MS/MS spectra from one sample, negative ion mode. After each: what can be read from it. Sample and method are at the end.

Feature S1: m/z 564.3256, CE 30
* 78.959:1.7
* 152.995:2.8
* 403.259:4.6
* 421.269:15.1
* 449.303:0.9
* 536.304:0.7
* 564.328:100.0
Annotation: Ion C27H51NO9P-, likely [M-H]- of C27H52NO9P; structure open. Estimated probability 0.97. RT 0.6 min.
Peak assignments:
564.328 C27H51NO9P- precursor
536.304 C25H47NO9P- (C2H4 lost)
449.303 C23H46O6P- (C4H5NO3 lost)
421.269 C21H42O6P- (C6H9NO3 lost)
403.259 C21H40O5P- (C6H11NO4 lost)
152.995 C3H6O5P-
78.959 O3P-

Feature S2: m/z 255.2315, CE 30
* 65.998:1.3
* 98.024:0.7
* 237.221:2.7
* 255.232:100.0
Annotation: Composition C16H31O2-; not identified further. Class: Fatty Acyls. Estimated probability 0.93. RT 0.6 min.
Peak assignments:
255.232 C16H31O2- precursor
237.221 C16H29O- (H2O lost)

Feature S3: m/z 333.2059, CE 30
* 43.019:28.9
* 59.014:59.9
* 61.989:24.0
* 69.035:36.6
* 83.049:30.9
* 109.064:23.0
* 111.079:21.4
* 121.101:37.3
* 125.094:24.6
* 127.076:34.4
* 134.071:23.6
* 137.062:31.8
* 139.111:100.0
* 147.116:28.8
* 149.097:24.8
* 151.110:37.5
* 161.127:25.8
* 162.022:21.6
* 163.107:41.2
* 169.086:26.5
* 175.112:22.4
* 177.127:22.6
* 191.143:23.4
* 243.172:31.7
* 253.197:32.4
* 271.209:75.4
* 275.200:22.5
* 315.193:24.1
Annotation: Composition C20H29O4-; not identified further. Estimated probability 0.97. RT 0.6 min.
Peak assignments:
315.193 C20H27O3- (H2O lost)
275.200 C18H27O2- (C2H2O2 lost)
271.209 C19H27O- (CH2O3 lost)
253.197 C19H25- (CH4O4 lost)
191.143 C13H19O- (C7H10O3 lost)
177.127 C12H17O- (C8H12O3 lost)
175.112 C12H15O- (C8H14O3 lost)
169.086 C9H13O3- (C11H16O lost)
149.097 C10H13O- (C10H16O3 lost)
139.111 C9H15O- (C11H14O3 lost)
137.062 C8H9O2- (C12H20O2 lost)
127.076 C7H11O2-
121.101 C9H13-
109.064 C7H9O-
83.049 C5H7O-
69.035 C4H5O-
59.014 C2H3O2-
43.019 C2H3O-

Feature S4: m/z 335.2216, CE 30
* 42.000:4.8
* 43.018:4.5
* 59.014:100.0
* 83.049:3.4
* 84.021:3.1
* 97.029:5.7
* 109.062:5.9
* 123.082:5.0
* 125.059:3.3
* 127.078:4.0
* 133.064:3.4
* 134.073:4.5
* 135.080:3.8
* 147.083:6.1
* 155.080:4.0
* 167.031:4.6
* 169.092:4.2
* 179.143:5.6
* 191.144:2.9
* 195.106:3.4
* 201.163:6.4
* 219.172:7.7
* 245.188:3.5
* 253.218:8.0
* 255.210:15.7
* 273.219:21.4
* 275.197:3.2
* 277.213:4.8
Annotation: Ion C20H31O4-, likely [M-H]- of C20H32O4; structure open. Estimated probability 0.94. RT 0.6 min.
Peak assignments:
255.210 C19H27- (CH4O4 lost)
253.218 C16H29O2- (C4H2O2 lost)
201.163 C15H21- (C5H10O4 lost)
179.143 C12H19O- (C8H12O3 lost)
147.083 C10H11O- (C10H20O3 lost)
123.082 C8H11O-
97.029 C5H5O2-
59.014 C2H3O2-
43.018 C2H3O-

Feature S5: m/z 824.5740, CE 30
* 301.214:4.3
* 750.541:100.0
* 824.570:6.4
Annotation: Composition C46H83NO9P-; not identified further. Class: Glycerophospholipids. Estimated probability 0.99. RT 0.7 min.
Peak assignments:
750.541 C43H77NO7P- (C3H6O2 lost)
301.214 C20H29O2-

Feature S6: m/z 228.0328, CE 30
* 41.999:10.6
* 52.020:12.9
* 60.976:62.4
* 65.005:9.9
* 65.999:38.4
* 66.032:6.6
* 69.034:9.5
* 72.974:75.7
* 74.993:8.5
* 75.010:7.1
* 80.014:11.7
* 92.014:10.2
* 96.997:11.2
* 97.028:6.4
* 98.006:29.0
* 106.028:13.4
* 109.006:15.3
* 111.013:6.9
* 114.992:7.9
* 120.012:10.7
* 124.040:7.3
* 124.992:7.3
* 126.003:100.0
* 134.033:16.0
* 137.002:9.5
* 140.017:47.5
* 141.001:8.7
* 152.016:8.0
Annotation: Composition C9H10NO4S-; not identified further. Estimated probability 0.96. RT 0.7 min.
Peak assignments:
152.016 C7H6NOS- (C2H4O3 lost)
141.001 C6H5O2S- (C3H5NO2 lost)
140.017 C6H6NOS- (C3H4O3 lost)
126.003 C5H4NOS- (C4H6O3 lost)
124.992 C2H5O4S- (C7H5N lost)
124.040 C6H6NO2- (C3H4O2S lost)
120.012 C3H6NO2S- (C6H4O2 lost)
106.028 C6H4NO- (C3H6O3S lost)
98.006 C4H4NS- (C5H6O4 lost)
97.028 C5H5O2- (C4H5NO2S lost)
96.997 CH5O3S- (C8H5NO lost)
80.014 C4H2NO- (C5H8O3S lost)
75.010 C2H3O3- (C7H7NOS lost)
72.974 C2HOS- (C7H9NO3 lost)
69.034 C4H5O- (C5H5NO3S lost)
65.999 C3NO- (C6H10O3S lost)
60.976 CHOS- (C8H9NO3 lost)
52.020 C3H2N- (C6H8O4S lost)
41.999 CNO- (C8H10O3S lost)

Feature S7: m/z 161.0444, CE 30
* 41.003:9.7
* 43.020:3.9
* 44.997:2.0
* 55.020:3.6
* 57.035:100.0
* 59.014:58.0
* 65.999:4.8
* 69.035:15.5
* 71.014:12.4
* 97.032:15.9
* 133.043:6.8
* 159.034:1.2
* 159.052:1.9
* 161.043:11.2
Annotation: Composition C6H9O5-; not identified further. May be an in-source fragment. Estimated probability 1.00. RT 0.7 min.
Peak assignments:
71.014 C3H3O2- (C3H6O3 lost)
69.035 C4H5O- (C2H4O4 lost)
59.014 C2H3O2- (C4H6O3 lost)
57.035 C3H5O- (C3H4O4 lost)
41.003 C2HO- (C4H8O4 lost)

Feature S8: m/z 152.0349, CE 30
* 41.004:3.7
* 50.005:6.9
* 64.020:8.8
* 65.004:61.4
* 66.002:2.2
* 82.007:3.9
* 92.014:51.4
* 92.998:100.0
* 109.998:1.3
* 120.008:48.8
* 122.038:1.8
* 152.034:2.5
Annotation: Composition C7H6NO3-; not identified further. Estimated probability 1.00. RT 0.7 min.
Peak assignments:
152.034 C7H6NO3- precursor
65.004 C4HO- (C3H5NO2 lost)
64.020 C4H2N- (C3H4O3 lost)
50.005 C3N- (C4H6O3 lost)

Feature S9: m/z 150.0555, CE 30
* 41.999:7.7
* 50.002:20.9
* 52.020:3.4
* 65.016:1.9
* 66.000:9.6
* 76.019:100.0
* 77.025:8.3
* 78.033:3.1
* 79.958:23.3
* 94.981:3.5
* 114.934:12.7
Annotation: Composition C8H8NO2-; not identified further. Estimated probability 0.94. RT 0.8 min.
Peak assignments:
66.000 C3NO- (C5H8O lost)
50.002 C3N- (C5H8O2 lost)
41.999 CNO- (C7H8O lost)

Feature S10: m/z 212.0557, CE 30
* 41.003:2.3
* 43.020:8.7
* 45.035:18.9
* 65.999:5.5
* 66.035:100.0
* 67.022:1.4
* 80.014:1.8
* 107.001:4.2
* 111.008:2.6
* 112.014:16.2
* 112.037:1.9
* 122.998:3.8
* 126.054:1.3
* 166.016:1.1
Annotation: Composition C9H10NO5-; not identified further. Estimated probability 0.97. RT 0.8 min.
Peak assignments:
66.035 C4H4N- (C5H6O5 lost)
65.999 C3NO- (C6H10O4 lost)
45.035 C2H5O- (C7H5NO4 lost)
43.020 C2H3O- (C7H7NO4 lost)

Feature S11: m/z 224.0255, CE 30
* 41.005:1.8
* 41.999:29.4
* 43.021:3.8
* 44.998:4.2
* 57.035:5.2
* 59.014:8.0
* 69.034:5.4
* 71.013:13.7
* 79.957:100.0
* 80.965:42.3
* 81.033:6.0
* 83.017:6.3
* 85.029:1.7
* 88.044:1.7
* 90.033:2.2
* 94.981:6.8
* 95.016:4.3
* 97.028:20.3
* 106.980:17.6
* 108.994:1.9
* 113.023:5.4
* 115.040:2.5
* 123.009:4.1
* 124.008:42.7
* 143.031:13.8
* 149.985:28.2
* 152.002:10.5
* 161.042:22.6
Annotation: Composition C6H10NO6S-; not identified further. Class: Carboxylic acids and derivatives. Estimated probability 0.95. RT 0.8 min.
Peak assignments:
152.002 C3H6NO4S- (C3H4O2 lost)
149.985 C3H4NO4S- (C3H6O2 lost)
124.008 C2H6NO3S- (C4H4O3 lost)
113.023 C5H5O3- (CH5NO3S lost)
106.980 C2H3O3S- (C4H7NO3 lost)
97.028 C5H5O2- (CH5NO4S lost)
95.016 C2H7O2S- (C4H3NO4 lost)
94.981 CH3O3S- (C5H7NO3 lost)
81.033 C5H5O- (CH5NO5S lost)
80.965 HO3S- (C6H9NO3 lost)
71.013 C3H3O2- (C3H7NO4S lost)
69.034 C4H5O- (C2H5NO5S lost)
59.014 C2H3O2- (C4H7NO4S lost)
57.035 C3H5O- (C3H5NO5S lost)
44.998 CHO2- (C5H9NO4S lost)
41.999 CNO- (C5H10O5S lost)

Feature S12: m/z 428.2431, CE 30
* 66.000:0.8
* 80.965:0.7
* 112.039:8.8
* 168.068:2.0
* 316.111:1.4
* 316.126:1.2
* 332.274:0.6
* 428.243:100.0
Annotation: Composition C20H39NNaO5S-; not identified further. This ion alone may not settle the call. Estimated probability 0.93. RT 0.8 min.
Peak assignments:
428.243 C20H39NNaO5S- precursor
80.965 HO3S-
66.000 C3NO-

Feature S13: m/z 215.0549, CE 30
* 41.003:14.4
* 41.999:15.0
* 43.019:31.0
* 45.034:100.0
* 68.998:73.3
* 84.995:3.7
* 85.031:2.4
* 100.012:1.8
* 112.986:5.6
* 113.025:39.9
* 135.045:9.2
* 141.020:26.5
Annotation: Precursor ion composition C9H11O6-; no structure assigned. RT 0.8 min.
Peak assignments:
141.020 C6H5O4- (C3H6O2 lost)
135.045 C8H7O2- (CH4O4 lost)
113.025 C5H5O3- (C4H6O3 lost)
112.986 C4HO4- (C5H10O2 lost)
68.998 C3HO2- (C6H10O4 lost)
45.034 C2H5O- (C7H6O5 lost)
43.019 C2H3O- (C7H8O5 lost)
41.003 C2HO- (C7H10O5 lost)

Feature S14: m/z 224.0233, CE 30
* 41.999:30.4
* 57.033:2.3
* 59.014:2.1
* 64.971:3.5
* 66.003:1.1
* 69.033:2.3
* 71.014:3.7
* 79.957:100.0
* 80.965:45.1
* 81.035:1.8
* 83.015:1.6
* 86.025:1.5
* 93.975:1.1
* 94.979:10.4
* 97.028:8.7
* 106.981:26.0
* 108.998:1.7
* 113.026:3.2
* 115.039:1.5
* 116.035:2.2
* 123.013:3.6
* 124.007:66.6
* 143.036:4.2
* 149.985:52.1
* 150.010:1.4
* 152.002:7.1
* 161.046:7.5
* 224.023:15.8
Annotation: Composition C6H10NO6S-; not identified further. Class: Carboxylic acids and derivatives. Estimated probability 0.95. RT 0.8 min.
Peak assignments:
224.023 C6H10NO6S- precursor
161.046 C6H9O5- (HNOS lost)
152.002 C3H6NO4S- (C3H4O2 lost)
149.985 C3H4NO4S- (C3H6O2 lost)
143.036 C6H7O4- (H3NO2S lost)
124.007 C2H6NO3S- (C4H4O3 lost)
106.981 C2H3O3S- (C4H7NO3 lost)
97.028 C5H5O2- (CH5NO4S lost)
94.979 CH3O3S- (C5H7NO3 lost)
80.965 HO3S- (C6H9NO3 lost)
41.999 CNO- (C5H10O5S lost)

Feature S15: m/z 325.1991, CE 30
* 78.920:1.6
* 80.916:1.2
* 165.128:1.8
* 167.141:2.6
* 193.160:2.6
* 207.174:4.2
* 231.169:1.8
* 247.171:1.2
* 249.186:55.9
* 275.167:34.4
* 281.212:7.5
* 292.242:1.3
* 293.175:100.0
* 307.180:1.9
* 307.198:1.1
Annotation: Ion C18H29O5-, likely [M-H]- of C18H30O5; structure open. Estimated probability 0.99. RT 0.9 min.
Peak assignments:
293.175 C17H25O4- (CH4O lost)
281.212 C17H29O3- (CO2 lost)
275.167 C17H23O3- (CH6O2 lost)
249.186 C16H25O2- (C2H4O3 lost)
207.174 C14H23O- (C4H6O4 lost)
Possible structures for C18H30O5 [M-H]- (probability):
11-(2-methoxy-3,4-dimethyl-5-oxofuran-2-yl)undecanoic acid, COC1(CCCCCCCCCCC(=O)O)OC(=O)C(C)=C1C 0.19
COC(=O)CCCCCCCCCCC1(O)OC(=O)C(C)=C1C 0.05
CCC=C(C)C=CCCCC1(OC)CC(C)C(CC(=O)O)OO1 0.03
not listed 0.73

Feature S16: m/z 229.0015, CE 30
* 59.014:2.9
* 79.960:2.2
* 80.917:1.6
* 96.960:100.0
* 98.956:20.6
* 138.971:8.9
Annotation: Ion C5H9O8S-, likely [M-H]- of C5H10O8S; structure open. Estimated probability 0.99. RT 0.9 min.
Peak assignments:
138.971 C2H3O5S- (C3H6O3 lost)
96.960 HO4S- (C5H8O4 lost)
Possible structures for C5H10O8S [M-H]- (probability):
O=S(=O)(O)OCC1OC(O)C(O)C1O 0.29
O=C(CO)C(O)C(O)COS(=O)(=O)O (in silico) 0.08
O=S(=O)(O)OC1OC(CO)C(O)C1O 0.04
not listed 0.59

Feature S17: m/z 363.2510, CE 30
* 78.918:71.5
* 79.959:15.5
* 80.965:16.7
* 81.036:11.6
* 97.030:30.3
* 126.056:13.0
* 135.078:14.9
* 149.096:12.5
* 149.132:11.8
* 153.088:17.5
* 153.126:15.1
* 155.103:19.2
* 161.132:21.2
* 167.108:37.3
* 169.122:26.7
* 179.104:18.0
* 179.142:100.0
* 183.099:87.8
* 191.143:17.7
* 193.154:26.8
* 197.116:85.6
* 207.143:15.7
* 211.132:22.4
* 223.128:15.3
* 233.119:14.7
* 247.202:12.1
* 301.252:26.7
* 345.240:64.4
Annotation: Ion C22H35O4-, likely [M-H]- of C22H36O4; structure open. Estimated probability 0.95. RT 1.0 min.
Peak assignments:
345.240 C22H33O3- (H2O lost)
301.252 C21H33O- (CH2O3 lost)
233.119 C14H17O3- (C8H18O lost)
211.132 C12H19O3- (C10H16O lost)
197.116 C11H17O3- (C11H18O lost)
191.143 C13H19O- (C9H16O3 lost)
179.142 C12H19O- (C10H16O3 lost)
169.122 C10H17O2- (C12H18O2 lost)
167.108 C10H15O2- (C12H20O2 lost)
161.132 C12H17-
149.132 C11H17-
149.096 C10H13O-
97.030 C5H5O2-
81.036 C5H5O-

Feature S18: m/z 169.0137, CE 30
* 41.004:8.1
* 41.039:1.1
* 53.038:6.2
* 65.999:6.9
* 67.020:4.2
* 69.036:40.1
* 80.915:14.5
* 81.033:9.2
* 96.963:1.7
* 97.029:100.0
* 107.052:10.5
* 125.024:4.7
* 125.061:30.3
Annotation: Ion C7H5O5-, likely [M-H]- of C7H6O5; structure open. Estimated probability 0.98. RT 1.0 min.
Peak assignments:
125.024 C6H5O3- (CO2 lost)
97.029 C5H5O2- (C2O3 lost)
81.033 C5H5O- (C2O4 lost)
69.036 C4H5O- (C3O4 lost)
67.020 C4H3O- (C3H2O4 lost)
41.004 C2HO- (C5H4O4 lost)

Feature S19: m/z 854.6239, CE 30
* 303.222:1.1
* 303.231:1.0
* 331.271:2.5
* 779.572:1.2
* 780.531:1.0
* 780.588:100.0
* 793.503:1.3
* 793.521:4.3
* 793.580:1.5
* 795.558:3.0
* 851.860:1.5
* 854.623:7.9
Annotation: Ion C48H89NO9P-, likely [M+CH3COO]- of C46H86NO7P; structure open. Class: Glycerophospholipids. Estimated probability 0.93. RT 1.0 min.
Peak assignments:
854.623 C48H89NO9P- precursor
780.588 C45H83NO7P- (C3H6O2 lost)

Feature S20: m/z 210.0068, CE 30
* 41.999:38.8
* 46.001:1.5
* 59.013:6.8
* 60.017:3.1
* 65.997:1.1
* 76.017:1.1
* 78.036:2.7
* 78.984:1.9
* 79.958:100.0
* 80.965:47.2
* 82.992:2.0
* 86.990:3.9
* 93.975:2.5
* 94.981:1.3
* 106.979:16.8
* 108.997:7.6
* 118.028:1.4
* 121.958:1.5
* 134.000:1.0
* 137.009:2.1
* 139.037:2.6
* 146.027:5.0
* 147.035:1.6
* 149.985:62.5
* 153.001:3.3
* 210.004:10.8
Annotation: Composition C5H8NO6S-; not identified further. Estimated probability 0.99. RT 1.0 min.
Peak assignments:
149.985 C3H4NO4S- (C2H4O2 lost)
108.997 C2H5O3S- (C3H3NO3 lost)
80.965 HO3S- (C5H7NO3 lost)
59.013 C2H3O2- (C3H5NO4S lost)
41.999 CNO- (C4H8O5S lost)

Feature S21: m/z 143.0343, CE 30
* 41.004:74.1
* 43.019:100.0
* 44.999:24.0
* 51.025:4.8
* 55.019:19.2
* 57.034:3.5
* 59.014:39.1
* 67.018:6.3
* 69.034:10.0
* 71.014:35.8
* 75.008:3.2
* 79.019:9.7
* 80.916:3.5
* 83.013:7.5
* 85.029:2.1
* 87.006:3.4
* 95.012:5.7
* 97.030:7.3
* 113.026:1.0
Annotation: Composition C6H7O4-; not identified further. Estimated probability 1.00. RT 1.1 min.
Peak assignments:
97.030 C5H5O2- (CH2O2 lost)
95.012 C5H3O2- (CH4O2 lost)
83.013 C4H3O2- (C2H4O2 lost)
79.019 C5H3O- (CH2O2 + H2O lost)
71.014 C3H3O2- (C3H4O2 lost)
69.034 C4H5O- (C2H2O3 lost)
67.018 C4H3O- (C2H4O3 lost)
59.014 C2H3O2- (C4H4O2 lost)
55.019 C3H3O- (C3H4O3 lost)
51.025 C4H3- (C2H4O4 lost)
44.999 CHO2- (C5H6O2 lost)
43.019 C2H3O- (C4H4O3 lost)
41.004 C2HO- (C4H6O3 lost)

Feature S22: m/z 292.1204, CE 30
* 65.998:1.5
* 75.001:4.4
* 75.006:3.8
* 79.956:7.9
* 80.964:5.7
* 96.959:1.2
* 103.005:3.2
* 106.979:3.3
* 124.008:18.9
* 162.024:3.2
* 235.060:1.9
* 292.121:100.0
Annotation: Ion C12H22NO5S-, likely [M-H]- of C12H23NO5S; structure open. Estimated probability 0.92. RT 1.1 min.
Peak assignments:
292.121 C12H22NO5S- precursor
162.024 C5H8NO3S- (C7H14O2 lost)
124.008 C2H6NO3S- (C10H16O2 lost)
106.979 C2H3O3S- (C10H19NO2 lost)
103.005 C3H3O4- (C9H19NOS lost)
96.959 HO4S- (C12H21NO lost)
80.964 HO3S-
65.998 C3NO-

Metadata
Mass spectrometer: ABI Sciex 6600 TripleTOF
Study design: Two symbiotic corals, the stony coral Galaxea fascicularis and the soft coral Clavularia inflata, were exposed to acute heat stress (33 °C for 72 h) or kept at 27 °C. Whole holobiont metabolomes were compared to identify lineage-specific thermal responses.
Sample metadata: method: HILIC, negative mode; run type: pooled QC; chromatography: HILIC; ACQUITY UPLC BEH Amide (100 x 2.1mm,1.7um); sample source: holobiont; material: Holobiont
Dataset: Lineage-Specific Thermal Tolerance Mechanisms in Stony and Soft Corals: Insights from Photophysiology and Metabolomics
